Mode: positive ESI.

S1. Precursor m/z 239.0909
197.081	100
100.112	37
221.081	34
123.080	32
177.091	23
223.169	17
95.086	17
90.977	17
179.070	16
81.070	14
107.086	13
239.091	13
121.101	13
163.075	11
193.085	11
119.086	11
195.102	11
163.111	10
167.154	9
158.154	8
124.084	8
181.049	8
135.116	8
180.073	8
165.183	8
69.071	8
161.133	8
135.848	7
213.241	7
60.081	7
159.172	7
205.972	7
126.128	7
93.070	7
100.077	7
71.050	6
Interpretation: C12H15O5+; most likely C12H14O5 as [M+H]+. No structure assigned. Confidence 0.90. Retention 3.7 min.
Fragment ions: 239.091 = C12H15O5+ (precursor); 221.081 = C12H13O4+ (loss of H2O); 197.081 = C10H13O4+ (loss of C2H2O); 195.102 = C11H15O3+ (loss of CO2); 193.085 = C11H13O3+ (loss of CH2O2); 181.049 = C9H9O4+ (loss of C3H6O); 179.070 = C10H11O3+ (loss of C2H4O2); 177.091 = C11H13O2+ (loss of CH2O3); 163.075 = C10H11O2+ (loss of C2H4O3); 123.080 = C8H11O+; 121.101 = C9H13+; 119.086 = C9H11+; 107.086 = C8H11+; 95.086 = C7H11+; 93.070 = C7H9+; 81.070 = C6H9+; 71.050 = C4H7O+; 69.071 = C5H9+

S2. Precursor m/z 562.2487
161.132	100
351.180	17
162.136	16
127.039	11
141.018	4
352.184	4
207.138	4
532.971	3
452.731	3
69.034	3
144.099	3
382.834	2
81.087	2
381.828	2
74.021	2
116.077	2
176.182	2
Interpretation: C25H40NO13+; most likely C25H36O13 as [M+NH4]+. No structure assigned. Class: Organooxygen compounds. Confidence 0.98. Retention 3.8 min.
Fragment ions: 351.180 = C19H27O6+; 161.132 = C12H17+; 141.018 = C6H5O4+; 127.039 = C6H7O3+

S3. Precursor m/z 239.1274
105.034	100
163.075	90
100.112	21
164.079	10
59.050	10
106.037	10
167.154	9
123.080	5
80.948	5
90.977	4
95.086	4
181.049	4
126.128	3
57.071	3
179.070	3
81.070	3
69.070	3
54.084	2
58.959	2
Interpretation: C13H19O4+; most likely C13H18O4 as [M+H]+. No structure assigned. Class: Benzene and substituted derivatives. Confidence 0.97. Retention 3.8 min.
Fragment ions: 163.075 = C10H11O2+ (loss of C3H8O2); 123.080 = C8H11O+; 105.034 = C7H5O+; 95.086 = C7H11+; 59.050 = C3H7O+
Ranked candidates for C13H18O4 [M+H]+: 0.05 1-(1-hydroxypropan-2-yloxy)propan-2-yl benzoate, CC(CO)OCC(C)OC(=O)c1ccccc1; 0.04 3-(3-hydroxypropoxy)propyl benzoate, O=C(OCCCOCCCO)c1ccccc1; 0.03 1-(2-hydroxypropoxy)propan-2-yl benzoate, CC(O)COCC(C)OC(=O)c1ccccc1; 0.88 none of these

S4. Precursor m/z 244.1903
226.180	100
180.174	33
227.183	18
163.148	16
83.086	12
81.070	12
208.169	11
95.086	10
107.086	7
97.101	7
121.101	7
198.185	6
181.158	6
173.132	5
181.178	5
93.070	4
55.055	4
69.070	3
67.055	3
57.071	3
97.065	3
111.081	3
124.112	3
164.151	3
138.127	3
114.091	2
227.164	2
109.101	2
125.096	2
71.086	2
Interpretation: C13H26NO3+; most likely C13H25NO3 as [M+H]+. No structure assigned. Class: Fatty Acyls. Confidence 0.98. Retention 3.8 min.
Fragment ions: 226.180 = C13H24NO2+ (loss of H2O); 208.169 = C13H22NO+ (loss of 2 H2O); 198.185 = C12H24NO+ (loss of CH2O2); 181.158 = C12H21O+ (loss of CH5NO2); 180.174 = C12H22N+ (loss of CH2O2 + H2O); 173.132 = C13H17+ (loss of H9NO3); 163.148 = C12H19+ (loss of CH7NO3); 121.101 = C9H13+; 107.086 = C8H11+; 97.101 = C7H13+; 95.086 = C7H11+; 93.070 = C7H9+; 83.086 = C6H11+; 81.070 = C6H9+
Ranked candidates for C13H25NO3 [M+H]+: 0.21 13-amino-13-oxotridecanoic acid, NC(=O)CCCCCCCCCCCC(=O)O (in silico); 0.79 none of these

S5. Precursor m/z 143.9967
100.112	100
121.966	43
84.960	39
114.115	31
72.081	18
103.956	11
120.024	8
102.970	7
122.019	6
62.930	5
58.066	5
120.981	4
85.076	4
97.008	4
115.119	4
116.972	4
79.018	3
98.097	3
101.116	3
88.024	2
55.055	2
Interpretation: Unknown. Retention 3.8 min.

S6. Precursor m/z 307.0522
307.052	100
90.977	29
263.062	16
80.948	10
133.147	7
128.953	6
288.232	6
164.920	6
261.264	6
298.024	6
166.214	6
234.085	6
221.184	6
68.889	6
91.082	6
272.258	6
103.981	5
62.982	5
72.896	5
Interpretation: Unknown. Retention 3.9 min.

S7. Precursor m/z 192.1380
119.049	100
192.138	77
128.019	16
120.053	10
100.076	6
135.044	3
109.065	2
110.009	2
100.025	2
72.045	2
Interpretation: Composition C12H18NO+; not identified further. Class: Benzene and substituted derivatives. Confidence 1.00. Retention 4.0 min.
Fragment ions: 192.138 = C12H18NO+ (precursor); 119.049 = C8H7O+ (loss of C4H11N); 100.076 = C5H10NO+ (loss of C7H8)

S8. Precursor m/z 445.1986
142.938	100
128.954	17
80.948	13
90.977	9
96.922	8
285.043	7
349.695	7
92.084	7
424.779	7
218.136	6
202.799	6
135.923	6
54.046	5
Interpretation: Unknown. Retention 4.0 min.

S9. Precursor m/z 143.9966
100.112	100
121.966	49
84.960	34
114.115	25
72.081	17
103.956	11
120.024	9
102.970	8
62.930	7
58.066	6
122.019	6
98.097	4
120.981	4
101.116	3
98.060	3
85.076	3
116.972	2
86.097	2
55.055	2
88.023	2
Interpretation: Unknown. Retention 4.0 min.

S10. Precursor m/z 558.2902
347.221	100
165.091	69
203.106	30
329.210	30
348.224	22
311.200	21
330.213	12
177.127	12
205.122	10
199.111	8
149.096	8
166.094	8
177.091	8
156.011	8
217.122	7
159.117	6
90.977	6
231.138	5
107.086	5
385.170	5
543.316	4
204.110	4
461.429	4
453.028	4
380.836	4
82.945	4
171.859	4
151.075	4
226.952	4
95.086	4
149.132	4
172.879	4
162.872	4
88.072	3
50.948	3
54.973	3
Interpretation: C27H44NO11+; most likely C27H40O11 as [M+NH4]+. No structure assigned. Confidence 0.95. Retention 4.0 min.
Fragment ions: 385.170 = C15H29O11+; 347.221 = C21H31O4+; 231.138 = C15H19O2+; 217.122 = C14H17O2+; 205.122 = C13H17O2+; 203.106 = C13H15O2+; 199.111 = C14H15O+; 177.127 = C12H17O+; 177.091 = C11H13O2+; 165.091 = C10H13O2+; 159.117 = C12H15+; 151.075 = C9H11O2+; 149.096 = C10H13O+; 107.086 = C8H11+

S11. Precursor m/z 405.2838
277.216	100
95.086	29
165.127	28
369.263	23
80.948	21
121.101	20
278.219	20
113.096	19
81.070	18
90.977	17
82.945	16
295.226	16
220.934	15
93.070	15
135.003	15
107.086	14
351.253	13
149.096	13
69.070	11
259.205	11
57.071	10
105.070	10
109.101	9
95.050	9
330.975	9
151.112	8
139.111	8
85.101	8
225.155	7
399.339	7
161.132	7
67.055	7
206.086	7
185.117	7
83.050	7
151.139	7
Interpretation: C21H41O7+; most likely C21H40O7 as [M+H]+. No structure assigned. Class: Fatty Acyls. Confidence 0.95. Retention 4.1 min.
Fragment ions: 369.263 = C21H37O5+ (loss of 2 H2O); 351.253 = C21H35O4+ (loss of 3 H2O); 295.226 = C18H31O3+; 277.216 = C18H29O2+; 259.205 = C18H27O+; 185.117 = C10H17O3+; 165.127 = C11H17O+; 161.132 = C12H17+; 151.112 = C10H15O+; 149.096 = C10H13O+; 139.111 = C9H15O+; 121.101 = C9H13+; 113.096 = C7H13O+; 109.101 = C8H13+; 107.086 = C8H11+; 105.070 = C8H9+; 95.086 = C7H11+; 95.050 = C6H7O+; 93.070 = C7H9+; 85.101 = C6H13+; 83.050 = C5H7O+; 81.070 = C6H9+; 69.070 = C5H9+; 67.055 = C5H7+; 57.071 = C4H9+

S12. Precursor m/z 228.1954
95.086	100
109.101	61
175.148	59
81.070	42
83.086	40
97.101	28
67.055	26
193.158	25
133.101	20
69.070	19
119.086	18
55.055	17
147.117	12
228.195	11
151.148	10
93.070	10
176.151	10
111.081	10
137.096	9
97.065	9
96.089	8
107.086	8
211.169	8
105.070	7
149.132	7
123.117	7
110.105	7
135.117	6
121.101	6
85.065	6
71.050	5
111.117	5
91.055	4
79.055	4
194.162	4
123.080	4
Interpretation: Composition C13H26NO2+; not identified further. Class: Fatty Acyls. Confidence 1.00. Retention 4.2 min.
Fragment ions: 228.195 = C13H26NO2+ (precursor); 211.169 = C13H23O2+ (loss of NH3); 193.158 = C13H21O+ (loss of H2O + NH3); 175.148 = C13H19+ (loss of 2 H2O + NH3); 151.148 = C11H19+ (loss of C2H7NO2); 149.132 = C11H17+ (loss of C2H9NO2); 147.117 = C11H15+ (loss of C2H11NO2); 135.117 = C10H15+ (loss of C3H11NO2); 133.101 = C10H13+ (loss of C3H13NO2); 123.117 = C9H15+; 121.101 = C9H13+; 119.086 = C9H11+; 111.117 = C8H15+; 111.081 = C7H11O+; 109.101 = C8H13+; 107.086 = C8H11+; 105.070 = C8H9+; 97.101 = C7H13+; 97.065 = C6H9O+; 95.086 = C7H11+; 93.070 = C7H9+; 91.055 = C7H7+; 85.065 = C5H9O+; 83.086 = C6H11+; 81.070 = C6H9+; 79.055 = C6H7+; 71.050 = C4H7O+; 69.070 = C5H9+; 67.055 = C5H7+; 55.055 = C4H7+

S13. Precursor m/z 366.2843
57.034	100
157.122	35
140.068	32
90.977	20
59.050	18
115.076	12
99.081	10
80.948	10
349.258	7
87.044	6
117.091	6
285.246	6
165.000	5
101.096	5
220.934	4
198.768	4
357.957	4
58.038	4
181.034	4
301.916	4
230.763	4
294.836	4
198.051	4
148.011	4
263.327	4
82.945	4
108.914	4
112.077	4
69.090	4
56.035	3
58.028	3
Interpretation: C18H40NO6+; most likely C18H36O6 as [M+NH4]+. No structure assigned. Confidence 0.95. Retention 4.2 min.
Fragment ions: 349.258 = C18H37O6+ (loss of NH3); 157.122 = C9H17O2+; 117.091 = C6H13O2+; 115.076 = C6H11O2+; 101.096 = C6H13O+; 99.081 = C6H11O+; 87.044 = C4H7O2+; 59.050 = C3H7O+; 57.034 = C3H5O+
Ranked candidates for C18H36O6 [M+NH4]+: 0.24 C=CCOCC(C)OCC(C)OCC(C)OCC(C)OCC(C)O; 0.20 C=CCOC(C)COC(C)COC(C)COC(C)COC(C)CO; 0.06 CC1COC(C)COC(C)COC(C)COC(C)COC(C)CO1; 0.03 C=CCOCCCOCCCOCCCOCCCOCC(C)O; 0.47 none of these

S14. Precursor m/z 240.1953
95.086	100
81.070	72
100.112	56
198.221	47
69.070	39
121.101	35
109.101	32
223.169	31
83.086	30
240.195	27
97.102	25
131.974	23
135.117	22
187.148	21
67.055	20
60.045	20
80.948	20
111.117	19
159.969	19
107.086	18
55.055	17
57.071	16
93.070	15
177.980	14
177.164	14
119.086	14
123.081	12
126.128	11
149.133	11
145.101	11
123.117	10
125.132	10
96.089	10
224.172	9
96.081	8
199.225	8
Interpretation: Composition C14H26NO2+; not identified further. Confidence 0.99. Retention 4.2 min.
Fragment ions: 240.195 = C14H26NO2+ (precursor); 223.169 = C14H23O2+ (loss of NH3); 187.148 = C14H19+ (loss of 2 H2O + NH3); 177.164 = C13H21+ (loss of CH5NO2); 149.133 = C11H17+ (loss of C3H9NO2); 145.101 = C11H13+ (loss of C3H13NO2); 135.117 = C10H15+; 125.132 = C9H17+; 123.117 = C9H15+; 123.081 = C8H11O+; 121.101 = C9H13+; 119.086 = C9H11+; 111.117 = C8H15+; 109.101 = C8H13+; 107.086 = C8H11+; 97.102 = C7H13+; 95.086 = C7H11+; 93.070 = C7H9+; 83.086 = C6H11+; 81.070 = C6H9+; 69.070 = C5H9+; 67.055 = C5H7+; 57.071 = C4H9+; 55.055 = C4H7+

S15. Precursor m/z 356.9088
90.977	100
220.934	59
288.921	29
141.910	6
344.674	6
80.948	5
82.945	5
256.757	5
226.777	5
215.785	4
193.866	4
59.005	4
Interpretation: Unassigned. Retention 4.3 min.

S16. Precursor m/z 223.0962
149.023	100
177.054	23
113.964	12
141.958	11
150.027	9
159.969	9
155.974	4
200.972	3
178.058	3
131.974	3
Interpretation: [M+H]+ of C12H14O4: Diethyl phthalate, CCOC(=O)c1ccccc1C(=O)OCC. Class: Benzene and substituted derivatives. Confidence 0.93. Retention 4.4 min.
Fragment ions: 177.054 = C10H9O3+ (loss of C2H6O); 149.023 = C8H5O3+ (loss of C4H10O)
Ranked candidates for C12H14O4 [M+H]+: 0.93 Diethyl phthalate, CCOC(=O)c1ccccc1C(=O)OCC; 0.07 none of these

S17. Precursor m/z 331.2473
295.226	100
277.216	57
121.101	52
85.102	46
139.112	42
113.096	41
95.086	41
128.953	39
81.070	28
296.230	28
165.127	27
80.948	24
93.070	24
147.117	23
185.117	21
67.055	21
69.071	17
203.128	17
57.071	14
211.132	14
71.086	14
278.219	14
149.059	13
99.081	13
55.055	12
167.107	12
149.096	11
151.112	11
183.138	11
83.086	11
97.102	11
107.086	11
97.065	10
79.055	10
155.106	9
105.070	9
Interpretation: Level 3: related to FA 18:1;O2, with +O (+15.9949 Da). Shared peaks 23, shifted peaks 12. So [M+H]+ of C18H34O5. The link is tentative. Retention 4.4 min.
Fragment ions: 295.226 = C18H31O3+ (loss of 2 H2O); 277.216 = C18H29O2+ (loss of 3 H2O); 203.128 = C10H19O4+; 183.138 = C11H19O2+; 167.107 = C10H15O2+; 165.127 = C11H17O+; 151.112 = C10H15O+; 149.096 = C10H13O+; 149.059 = C9H9O2+; 147.117 = C11H15+; 139.112 = C9H15O+; 121.101 = C9H13+; 113.096 = C7H13O+; 107.086 = C8H11+; 99.081 = C6H11O+; 97.102 = C7H13+; 97.065 = C6H9O+; 95.086 = C7H11+; 93.070 = C7H9+; 85.102 = C6H13+; 83.086 = C6H11+; 81.070 = C6H9+; 79.055 = C6H7+; 71.086 = C5H11+; 69.071 = C5H9+; 67.055 = C5H7+; 57.071 = C4H9+; 55.055 = C4H7+

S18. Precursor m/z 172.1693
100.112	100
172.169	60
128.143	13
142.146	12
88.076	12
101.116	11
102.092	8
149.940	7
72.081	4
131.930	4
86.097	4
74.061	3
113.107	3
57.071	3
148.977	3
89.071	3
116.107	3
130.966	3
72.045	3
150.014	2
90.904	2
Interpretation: C10H22NO+; most likely C10H21NO as [M+H]+. No structure assigned. Confidence 0.93. Retention 4.4 min.
Fragment ions: 172.169 = C10H22NO+ (precursor); 128.143 = C8H18N+ (loss of C2H4O); 102.092 = C5H12NO+ (loss of C5H10); 100.112 = C6H14N+ (loss of C4H8O); 88.076 = C4H10NO+ (loss of C6H12); 72.081 = C4H10N+
Ranked candidates for C10H21NO [M+H]+: 0.08 N,N-Dimethyloctanamide, CCCCCCCC(=O)N(C)C; 0.05 N-pentylpentanamide, CCCCCNC(=O)CCCC; 0.05 Decanamide, CCCCCCCCCC(N)=O; 0.82 none of these

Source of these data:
Sample origin: Homo sapiens
Instrument: Q Exactive
Study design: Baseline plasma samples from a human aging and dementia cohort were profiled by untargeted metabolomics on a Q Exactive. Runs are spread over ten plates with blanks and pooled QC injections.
Sample metadata: material: blood plasma
Title: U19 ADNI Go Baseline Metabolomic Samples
